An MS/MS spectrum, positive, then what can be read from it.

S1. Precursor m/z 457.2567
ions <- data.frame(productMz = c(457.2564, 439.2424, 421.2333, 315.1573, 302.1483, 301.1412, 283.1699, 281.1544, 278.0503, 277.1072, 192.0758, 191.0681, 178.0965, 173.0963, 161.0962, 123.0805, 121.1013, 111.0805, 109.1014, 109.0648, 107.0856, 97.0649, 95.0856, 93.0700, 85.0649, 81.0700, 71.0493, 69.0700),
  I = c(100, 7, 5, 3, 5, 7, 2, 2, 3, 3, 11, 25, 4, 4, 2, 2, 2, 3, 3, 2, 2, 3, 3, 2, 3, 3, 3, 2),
  annotation = c("precursor", NA, NA, "C17H24NaO4+", "C16H23NaO4+•", "C16H22NaO4+", "C19H23O2+", NA, NA, "C15H17O5+", NA, "C9H12NaO3+", NA, "C12H13O+", "C11H13O+", "C8H11O+", "C9H13+", "C7H11O+", "C8H13+", "C7H9O+", "C8H11+", "C6H9O+", "C7H11+", "C7H9+", "C5H9O+", "C6H9+", "C4H7O+", "C5H9+"))
What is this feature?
Ion C25H38NaO6+, likely [M+Na]+ of C25H38O6; structure open. Retention time: 4.3 min.

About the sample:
Mass spectrometer: Q Exactive
Sample: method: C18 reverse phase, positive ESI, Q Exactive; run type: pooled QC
Title: Chemical and Genetic Fungal Diversity
Accession: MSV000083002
